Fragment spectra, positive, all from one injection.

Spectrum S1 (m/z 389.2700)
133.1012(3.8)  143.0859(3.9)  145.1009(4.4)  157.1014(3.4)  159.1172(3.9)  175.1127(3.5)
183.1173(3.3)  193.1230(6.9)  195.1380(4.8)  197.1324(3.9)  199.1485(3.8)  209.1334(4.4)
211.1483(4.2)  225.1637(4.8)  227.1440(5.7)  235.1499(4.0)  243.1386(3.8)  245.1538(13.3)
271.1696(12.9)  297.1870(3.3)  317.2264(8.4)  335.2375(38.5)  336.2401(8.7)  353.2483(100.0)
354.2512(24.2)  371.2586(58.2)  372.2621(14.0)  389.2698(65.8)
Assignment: Composition C24H37O4+; not identified further. (p = 1.00). It comes off at 4.2 min.
Assigned peaks: m/z 145.1009 C11H13+; m/z 193.1230 C12H17O2+ (loss of C12H20O2); m/z 195.1380 C12H19O2+ (loss of C12H18O2); m/z 209.1334 C16H17+ (loss of C8H20O4); m/z 211.1483 C16H19+ (loss of C8H18O4); m/z 225.1637 C17H21+ (loss of C7H16O4); m/z 227.1440 C16H19O+ (loss of C8H18O3); m/z 245.1538 C16H21O2+ (loss of C8H16O2); m/z 271.1696 C18H23O2+ (loss of C6H14O2); m/z 317.2264 C24H29+ (loss of H8O4); m/z 335.2375 C24H31O+ (loss of 3 H2O); m/z 353.2483 C24H33O2+ (loss of 2 H2O); m/z 371.2586 C24H35O3+ (loss of H2O); m/z 389.2698 C24H37O4+ (precursor)

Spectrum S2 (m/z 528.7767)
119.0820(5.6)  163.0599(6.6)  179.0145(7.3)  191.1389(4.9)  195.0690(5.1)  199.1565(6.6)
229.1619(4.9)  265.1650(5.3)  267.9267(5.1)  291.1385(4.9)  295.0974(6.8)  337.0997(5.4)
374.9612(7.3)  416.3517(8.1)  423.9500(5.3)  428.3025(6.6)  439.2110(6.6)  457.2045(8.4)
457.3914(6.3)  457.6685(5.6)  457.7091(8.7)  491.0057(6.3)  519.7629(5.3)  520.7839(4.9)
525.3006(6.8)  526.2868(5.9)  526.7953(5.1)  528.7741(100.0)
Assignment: No annotation. It comes off at 3.5 min.

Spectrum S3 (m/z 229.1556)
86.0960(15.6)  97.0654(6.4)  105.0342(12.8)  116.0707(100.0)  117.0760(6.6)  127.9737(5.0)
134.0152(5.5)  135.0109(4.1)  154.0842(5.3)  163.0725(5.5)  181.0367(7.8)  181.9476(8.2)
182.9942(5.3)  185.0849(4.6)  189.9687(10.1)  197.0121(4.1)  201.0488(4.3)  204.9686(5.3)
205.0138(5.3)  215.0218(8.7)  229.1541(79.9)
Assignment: C11H21N2O3+; most likely C11H20N2O3 as [M+H]+. No structure assigned. (p = 0.95). It comes off at 1.0 min.
Assigned peaks: m/z 86.0960 C5H12N+ (loss of C6H9NO3); m/z 97.0654 C6H9O+ (loss of C5H12N2O2); m/z 105.0342 C7H5O+ (loss of C4H16N2O2); m/z 116.0707 C5H10NO2+ (loss of C6H11NO); m/z 229.1541 C11H21N2O3+ (precursor)
Chance of each structure for C11H20N2O3 [M+H]+: H-Ile-Pro-OH, CCC(C)C(N)C(=O)N1CCCC1C(=O)O, p=8%; Leucylproline, CC(C)CC(N)C(=O)N1CCCC1C(=O)O, p=3%; not listed, p=89%

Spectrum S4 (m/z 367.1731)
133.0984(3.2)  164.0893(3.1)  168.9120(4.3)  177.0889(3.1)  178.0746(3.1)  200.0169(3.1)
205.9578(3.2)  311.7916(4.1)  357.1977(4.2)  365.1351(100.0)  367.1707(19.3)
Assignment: No annotation. It comes off at 3.3 min.

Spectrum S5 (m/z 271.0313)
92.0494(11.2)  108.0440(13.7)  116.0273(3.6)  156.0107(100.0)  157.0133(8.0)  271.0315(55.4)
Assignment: Level 2: sulfamethizole | C9H10N4O2S2 | [M+H]+ | Cc1nnc(NS(=O)(=O)c2ccc(N)cc2)s1. It comes off at 2.2 min.
Assigned peaks: m/z 92.0494 C6H6N+ (loss of C3H5N3O2S2); m/z 108.0440 C6H6NO+ (loss of C3H5N3OS2); m/z 116.0273 C3H6N3S+ (loss of C6H5NO2S); m/z 156.0107 C6H6NO2S+ (loss of C3H5N3S); m/z 271.0315 C9H11N4O2S2+ (precursor)

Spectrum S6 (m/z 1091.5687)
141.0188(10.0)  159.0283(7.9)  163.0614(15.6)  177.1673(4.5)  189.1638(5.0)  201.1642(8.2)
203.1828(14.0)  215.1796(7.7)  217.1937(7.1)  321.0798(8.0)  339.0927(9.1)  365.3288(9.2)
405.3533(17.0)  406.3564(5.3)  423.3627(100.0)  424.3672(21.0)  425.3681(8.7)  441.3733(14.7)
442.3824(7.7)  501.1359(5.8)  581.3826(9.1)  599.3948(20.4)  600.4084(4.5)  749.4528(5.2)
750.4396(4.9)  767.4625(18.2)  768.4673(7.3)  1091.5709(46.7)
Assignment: C53H87O23+; most likely C53H86O23 as [M+H]+. No structure assigned. (p = 0.95). It comes off at 3.8 min.
Assigned peaks: m/z 141.0188 C6H5O4+; m/z 159.0283 C6H7O5+; m/z 163.0614 C6H11O5+; m/z 189.1638 C14H21+; m/z 201.1642 C15H21+; m/z 215.1796 C16H23+; m/z 321.0798 C12H17O10+; m/z 339.0927 C12H19O11+; m/z 405.3533 C30H45+; m/z 423.3627 C30H47O+; m/z 441.3733 C30H49O2+; m/z 501.1359 C32H21O6+; m/z 1091.5709 C53H87O23+ (precursor)
Chance of each structure for C53H86O23 [M+H]+: CC1(C)CC(OC2OCC(O)C(O)C2O)C2(C)CCC3(C)C(=CCC4C5(C)CCC(OC6OC(C(=O)O)C(O)C(O)C6OC6OC(CO)C(O)C(O)C6OC6OC(CO)C(O)C(O)C6O)C(C)(CO)C5CCC43C)C2C1 (in silico), p=9%; CC1(C)CC2C3=CCC4C5(C)CCC(OC6OC(C(=O)O)C(O)C(O)C6OC6OC(CO)C(O)C(O)C6OC6OC(CO)C(O)C(O)C6O)C(C)(CO)C5CCC4(C)C3(C)CCC2(C)CC1OC1OCC(O)C(O)C1O, p=8%; not listed, p=83%

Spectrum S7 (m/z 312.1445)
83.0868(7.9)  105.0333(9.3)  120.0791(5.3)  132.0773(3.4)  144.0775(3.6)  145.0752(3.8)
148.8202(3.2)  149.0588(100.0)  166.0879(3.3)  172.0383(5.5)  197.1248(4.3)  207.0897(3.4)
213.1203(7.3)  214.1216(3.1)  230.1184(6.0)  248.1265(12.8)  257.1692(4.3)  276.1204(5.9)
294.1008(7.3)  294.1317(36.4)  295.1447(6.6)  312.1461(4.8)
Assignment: Composition C15H22NO6+; not identified further. (p = 0.98). It comes off at 0.8 min.
Assigned peaks: m/z 83.0868 C6H11+; m/z 105.0333 C7H5O+; m/z 149.0588 C9H9O2+ (loss of C6H13NO4); m/z 230.1184 C14H16NO2+ (loss of CH6O4); m/z 312.1461 C15H22NO6+ (precursor)

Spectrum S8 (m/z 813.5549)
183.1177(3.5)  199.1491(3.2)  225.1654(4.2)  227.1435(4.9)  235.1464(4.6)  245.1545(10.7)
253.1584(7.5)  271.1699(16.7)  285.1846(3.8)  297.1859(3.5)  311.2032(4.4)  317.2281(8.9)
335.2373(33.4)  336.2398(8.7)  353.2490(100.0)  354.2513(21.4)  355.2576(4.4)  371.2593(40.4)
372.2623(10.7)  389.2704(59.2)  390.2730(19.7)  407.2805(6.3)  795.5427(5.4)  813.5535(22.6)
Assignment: Composition C48H77O10+; not identified further. (p = 1.00). It comes off at 4.2 min.
Assigned peaks: m/z 225.1654 C17H21+; m/z 227.1435 C16H19O+; m/z 245.1545 C16H21O2+; m/z 253.1584 C18H21O+; m/z 271.1699 C18H23O2+; m/z 311.2032 C21H27O2+; m/z 317.2281 C24H29+; m/z 335.2373 C24H31O+; m/z 353.2490 C24H33O2+; m/z 371.2593 C24H35O3+; m/z 389.2704 C24H37O4+; m/z 407.2805 C24H39O5+; m/z 795.5427 C48H75O9+ (loss of H2O); m/z 813.5535 C48H77O10+ (precursor)

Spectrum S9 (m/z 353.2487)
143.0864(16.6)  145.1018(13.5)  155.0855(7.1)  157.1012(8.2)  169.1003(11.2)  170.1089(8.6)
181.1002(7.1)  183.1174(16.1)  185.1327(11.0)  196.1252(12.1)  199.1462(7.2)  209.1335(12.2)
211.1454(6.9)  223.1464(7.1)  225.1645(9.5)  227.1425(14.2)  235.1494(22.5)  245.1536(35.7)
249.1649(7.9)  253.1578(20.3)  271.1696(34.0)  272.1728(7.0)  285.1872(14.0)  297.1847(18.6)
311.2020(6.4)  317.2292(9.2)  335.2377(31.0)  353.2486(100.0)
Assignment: Composition C24H33O2+; not identified further. Possibly formed in the source. (p = 1.00). It comes off at 4.2 min.
Assigned peaks: m/z 143.0864 C11H11+; m/z 145.1018 C11H13+; m/z 155.0855 C12H11+ (loss of C12H22O2); m/z 157.1012 C12H13+ (loss of C12H20O2); m/z 169.1003 C13H13+ (loss of C11H20O2); m/z 170.1089 C13H14+•; m/z 181.1002 C14H13+ (loss of C10H20O2); m/z 183.1174 C14H15+ (loss of C10H18O2); m/z 185.1327 C14H17+ (loss of C10H16O2); m/z 196.1252 C15H16+•; m/z 209.1335 C16H17+ (loss of C8H16O2); m/z 225.1645 C17H21+ (loss of C7H12O2); m/z 227.1425 C16H19O+ (loss of C8H14O); m/z 235.1494 C18H19+ (loss of C6H14O2); m/z 245.1536 C16H21O2+ (loss of C8H12); m/z 249.1649 C19H21+ (loss of C5H12O2); m/z 253.1578 C18H21O+ (loss of C6H12O); m/z 271.1696 C18H23O2+ (loss of C6H10); m/z 285.1872 C19H25O2+ (loss of C5H8); m/z 297.1847 C20H25O2+ (loss of C4H8); m/z 311.2020 C21H27O2+ (loss of C3H6); m/z 317.2292 C24H29+ (loss of 2 H2O); m/z 335.2377 C24H31O+ (loss of H2O); m/z 353.2486 C24H33O2+ (precursor)

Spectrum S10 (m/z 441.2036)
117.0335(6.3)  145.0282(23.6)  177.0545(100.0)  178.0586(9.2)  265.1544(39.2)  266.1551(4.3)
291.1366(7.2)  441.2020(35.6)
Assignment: C24H28N2O6, seen as [M+H]+. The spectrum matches Diferuloyl putrescine, COc1cc(C=CC(=O)NCCCCNC(=O)C=Cc2ccc(O)c(OC)c2)ccc1O (MSI level 2). It comes off at 3.4 min.
Assigned peaks: m/z 117.0335 C8H5O+; m/z 145.0282 C9H5O2+; m/z 177.0545 C10H9O3+ feruloyl acylium; m/z 265.1544 C14H21N2O3+ (loss of C10H8O3); m/z 441.2020 C24H29N2O6+ (precursor)

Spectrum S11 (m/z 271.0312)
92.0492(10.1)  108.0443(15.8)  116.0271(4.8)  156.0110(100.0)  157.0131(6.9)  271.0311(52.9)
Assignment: sulfamethizole, C9H10N4O2S2, [M+H]+, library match (level 2). SMILES Cc1nnc(NS(=O)(=O)c2ccc(N)cc2)s1. It comes off at 2.2 min.
Assigned peaks: m/z 92.0492 C6H6N+ (loss of C3H5N3O2S2); m/z 108.0443 C6H6NO+ (loss of C3H5N3OS2); m/z 116.0271 C3H6N3S+ (loss of C6H5NO2S); m/z 156.0110 C6H6NO2S+ (loss of C3H5N3S); m/z 271.0311 C9H11N4O2S2+ (precursor)

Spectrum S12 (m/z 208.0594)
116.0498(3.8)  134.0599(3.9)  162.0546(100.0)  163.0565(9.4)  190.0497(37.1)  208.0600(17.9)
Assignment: C10H10NO4+; most likely C10H9NO4 as [M+H]+. No structure assigned. (p = 0.98). It comes off at 1.5 min.
Assigned peaks: m/z 162.0546 C9H8NO2+ (loss of CH2O2); m/z 190.0497 C10H8NO3+ (loss of H2O); m/z 208.0600 C10H10NO4+ (precursor)
Chance of each structure for C10H9NO4 [M+H]+: 2-(6-hydroxy-2-oxo-1,3-dihydroindol-3-yl)acetic acid, O=C(O)CC1C(=O)Nc2cc(O)ccc21, p=8%; 2-(7-hydroxy-2-oxo-1,3-dihydroindol-3-yl)acetic acid, O=C(O)CC1C(=O)Nc2c(O)cccc21, p=7%; 2-(5-hydroxy-2-oxo-1,3-dihydroindol-3-yl)acetic acid, O=C(O)CC1C(=O)Nc2ccc(O)cc21 (in silico), p=5%; not listed, p=80%

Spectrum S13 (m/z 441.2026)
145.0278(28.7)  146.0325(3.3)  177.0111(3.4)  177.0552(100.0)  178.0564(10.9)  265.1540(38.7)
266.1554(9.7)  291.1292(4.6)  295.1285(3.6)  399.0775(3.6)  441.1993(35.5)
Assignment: C24H28N2O6, [M+H]+: Diferuloyl putrescine or an isomer (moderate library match). COc1cc(C=CC(=O)NCCCCNC(=O)C=Cc2ccc(O)c(OC)c2)ccc1O. It comes off at 3.3 min.
Assigned peaks: m/z 145.0278 C9H5O2+; m/z 177.0552 C10H9O3+; m/z 265.1540 C14H21N2O3+ (loss of C10H8O3); m/z 441.1993 C24H29N2O6+ (precursor)

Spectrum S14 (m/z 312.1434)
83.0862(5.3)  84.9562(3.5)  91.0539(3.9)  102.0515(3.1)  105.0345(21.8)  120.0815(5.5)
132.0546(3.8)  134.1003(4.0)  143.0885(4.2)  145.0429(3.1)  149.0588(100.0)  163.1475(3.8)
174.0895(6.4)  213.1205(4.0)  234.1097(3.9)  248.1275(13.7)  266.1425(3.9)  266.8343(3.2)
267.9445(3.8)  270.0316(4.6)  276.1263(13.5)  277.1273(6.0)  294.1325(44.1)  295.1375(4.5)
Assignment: Composition C15H22NO6+; not identified further. (p = 0.98). It comes off at 0.8 min.
Assigned peaks: m/z 83.0862 C6H11+; m/z 105.0345 C7H5O+; m/z 120.0815 C8H10N+ (loss of C7H12O6); m/z 149.0588 C9H9O2+ (loss of C6H13NO4); m/z 248.1275 C14H18NO3+ (loss of CH2O2 + H2O); m/z 294.1325 C15H20NO5+ (loss of H2O)
Chance of each structure for C15H21NO6 [M+H]+: Cc1ccc(C)c(C(=O)NC2COC(O)C(O)C2(C)O)c1O, p=19%; O=C(OCCN1CC(O)C(O)C(O)C1CO)c1ccccc1 (in silico), p=16%; not listed, p=65%

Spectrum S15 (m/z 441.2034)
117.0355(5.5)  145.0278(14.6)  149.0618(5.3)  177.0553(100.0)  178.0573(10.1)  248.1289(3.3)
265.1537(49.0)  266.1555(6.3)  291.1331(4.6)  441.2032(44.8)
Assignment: [M+H]+ of Diferuloyl putrescine (C24H28N2O6); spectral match. O(C)c1cc(C=CC(=O)NCCCCNC(=O)C=Cc2ccc(O)c(OC)c2)ccc1O. It comes off at 3.5 min.
Assigned peaks: m/z 145.0278 C9H5O2+; m/z 177.0553 C10H9O3+ feruloyl acylium; m/z 248.1289 C14H18NO3+ (loss of C10H11NO3); m/z 265.1537 C14H21N2O3+ (loss of C10H8O3); m/z 441.2032 C24H29N2O6+ (precursor)

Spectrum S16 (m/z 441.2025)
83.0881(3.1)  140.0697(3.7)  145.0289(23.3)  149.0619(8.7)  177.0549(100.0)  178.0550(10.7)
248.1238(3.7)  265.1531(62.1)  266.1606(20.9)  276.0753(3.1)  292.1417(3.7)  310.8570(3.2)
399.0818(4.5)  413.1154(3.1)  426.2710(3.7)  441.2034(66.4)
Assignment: C24H28N2O6, [M+H]+: Diferuloyl putrescine or an isomer (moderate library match). COc1cc(C=CC(=O)NCCCCNC(=O)C=Cc2ccc(O)c(OC)c2)ccc1O. It comes off at 3.4 min.
Assigned peaks: m/z 145.0289 C9H5O2+; m/z 177.0549 C10H9O3+; m/z 441.2034 C24H29N2O6+ (precursor)

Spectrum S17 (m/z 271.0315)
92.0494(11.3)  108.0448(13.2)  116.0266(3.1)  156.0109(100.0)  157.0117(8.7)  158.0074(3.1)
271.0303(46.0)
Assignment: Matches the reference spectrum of sulfamethizole. Formula C9H10N4O2S2, ion [M+H]+, structure Cc1nnc(NS(=O)(=O)c2ccc(N)cc2)s1. It comes off at 2.1 min.
Assigned peaks: m/z 92.0494 C6H6N+ (loss of C3H5N3O2S2); m/z 108.0448 C6H6NO+ (loss of C3H5N3OS2); m/z 156.0109 C6H6NO2S+ (loss of C3H5N3S); m/z 271.0303 C9H11N4O2S2+ (precursor)

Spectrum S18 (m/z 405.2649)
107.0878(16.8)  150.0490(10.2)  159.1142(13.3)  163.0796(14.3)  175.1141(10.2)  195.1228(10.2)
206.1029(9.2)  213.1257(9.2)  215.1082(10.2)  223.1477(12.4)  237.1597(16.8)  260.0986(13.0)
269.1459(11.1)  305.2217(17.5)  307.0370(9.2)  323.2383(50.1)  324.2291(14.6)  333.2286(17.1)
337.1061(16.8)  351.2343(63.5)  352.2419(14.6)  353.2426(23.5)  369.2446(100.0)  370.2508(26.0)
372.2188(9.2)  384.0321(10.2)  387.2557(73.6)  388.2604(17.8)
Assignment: Composition C24H37O5+; not identified further. Likely class: Steroids and steroid derivatives. (p = 1.00). It comes off at 4.0 min.
Assigned peaks: m/z 195.1228 C8H19O5+; m/z 215.1082 C14H15O2+ (loss of C10H22O3); m/z 323.2383 C23H31O+ (loss of CH6O4); m/z 324.2291 C19H32O4+•; m/z 351.2343 C24H31O2+ (loss of 3 H2O); m/z 352.2419 C24H32O2+•; m/z 369.2446 C24H33O3+ (loss of 2 H2O); m/z 387.2557 C24H35O4+ (loss of H2O)

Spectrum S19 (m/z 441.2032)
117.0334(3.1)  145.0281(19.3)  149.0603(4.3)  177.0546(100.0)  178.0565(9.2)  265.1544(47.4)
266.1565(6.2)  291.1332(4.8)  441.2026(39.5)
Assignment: [M+H]+, C24H28N2O6, COc1cc(C=CC(=O)NCCCCNC(=O)C=Cc2ccc(O)c(OC)c2)ccc1O, Diferuloyl putrescine [level 2]. It comes off at 3.4 min.
Assigned peaks: m/z 117.0334 C8H5O+; m/z 145.0281 C9H5O2+; m/z 149.0603 C9H9O2+; m/z 177.0546 C10H9O3+ feruloyl acylium; m/z 265.1544 C14H21N2O3+ (loss of C10H8O3); m/z 291.1332 C15H19N2O4+ (loss of C9H10O2); m/z 441.2026 C24H29N2O6+ (precursor)

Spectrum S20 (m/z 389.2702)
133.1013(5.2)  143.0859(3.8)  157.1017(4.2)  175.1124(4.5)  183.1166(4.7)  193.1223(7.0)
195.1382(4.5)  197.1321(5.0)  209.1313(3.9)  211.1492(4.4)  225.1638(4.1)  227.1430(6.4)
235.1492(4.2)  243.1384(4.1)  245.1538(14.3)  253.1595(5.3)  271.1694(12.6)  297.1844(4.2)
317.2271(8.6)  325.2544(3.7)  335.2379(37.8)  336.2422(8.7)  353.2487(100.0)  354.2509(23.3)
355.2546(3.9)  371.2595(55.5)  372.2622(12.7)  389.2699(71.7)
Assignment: Composition C24H37O4+; not identified further. Likely class: Steroids and steroid derivatives. (p = 1.00). It comes off at 4.2 min.
Assigned peaks: m/z 133.1013 C10H13+; m/z 157.1017 C12H13+; m/z 175.1124 C12H15O+; m/z 183.1166 C14H15+; m/z 193.1223 C12H17O2+ (loss of C12H20O2); m/z 195.1382 C12H19O2+ (loss of C12H18O2); m/z 197.1321 C15H17+ (loss of C9H20O4); m/z 211.1492 C16H19+ (loss of C8H18O4); m/z 225.1638 C17H21+ (loss of C7H16O4); m/z 227.1430 C16H19O+ (loss of C8H18O3); m/z 243.1384 C16H19O2+ (loss of C8H18O2); m/z 245.1538 C16H21O2+ (loss of C8H16O2); m/z 271.1694 C18H23O2+ (loss of C6H14O2); m/z 317.2271 C24H29+ (loss of H8O4); m/z 335.2379 C24H31O+ (loss of 3 H2O); m/z 353.2487 C24H33O2+ (loss of 2 H2O); m/z 371.2595 C24H35O3+ (loss of H2O); m/z 389.2699 C24H37O4+ (precursor)

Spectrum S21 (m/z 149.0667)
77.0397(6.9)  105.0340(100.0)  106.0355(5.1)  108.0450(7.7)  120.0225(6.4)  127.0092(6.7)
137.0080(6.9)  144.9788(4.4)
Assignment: Unassigned. It comes off at 1.7 min.

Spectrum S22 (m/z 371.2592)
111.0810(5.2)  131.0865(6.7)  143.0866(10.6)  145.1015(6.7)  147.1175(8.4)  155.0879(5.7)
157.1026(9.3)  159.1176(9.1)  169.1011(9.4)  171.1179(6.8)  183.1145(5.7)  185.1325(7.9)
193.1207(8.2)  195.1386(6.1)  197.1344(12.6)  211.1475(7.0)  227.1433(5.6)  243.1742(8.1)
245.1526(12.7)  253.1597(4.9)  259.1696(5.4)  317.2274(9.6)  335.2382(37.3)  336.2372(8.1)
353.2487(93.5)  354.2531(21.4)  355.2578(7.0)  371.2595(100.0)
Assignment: Composition C24H35O3+; not identified further. Likely class: Steroids and steroid derivatives. (p = 1.00). It comes off at 4.2 min.
Assigned peaks: m/z 111.0810 C7H11O+; m/z 131.0865 C10H11+; m/z 143.0866 C11H11+; m/z 145.1015 C11H13+; m/z 147.1175 C11H15+; m/z 157.1026 C12H13+; m/z 159.1176 C12H15+; m/z 169.1011 C13H13+; m/z 171.1179 C13H15+; m/z 185.1325 C14H17+ (loss of C10H18O3); m/z 195.1386 C12H19O2+ (loss of C12H16O); m/z 197.1344 C15H17+ (loss of C9H18O3); m/z 211.1475 C16H19+ (loss of C8H16O3); m/z 227.1433 C16H19O+ (loss of C8H16O2); m/z 243.1742 C17H23O+ (loss of C7H12O2); m/z 245.1526 C16H21O2+ (loss of C8H14O); m/z 253.1597 C18H21O+ (loss of C6H14O2); m/z 259.1696 C17H23O2+ (loss of C7H12O); m/z 317.2274 C24H29+ (loss of 3 H2O); m/z 335.2382 C24H31O+ (loss of 2 H2O); m/z 353.2487 C24H33O2+ (loss of H2O); m/z 371.2595 C24H35O3+ (precursor)

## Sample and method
Source: Homo sapiens
MS platform: impact
Extract: ethanol-water (9:1)
Time: day 6
Clinical group: healthy
Method: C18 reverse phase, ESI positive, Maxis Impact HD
Material: feces
Data set: Malawi Legume Study
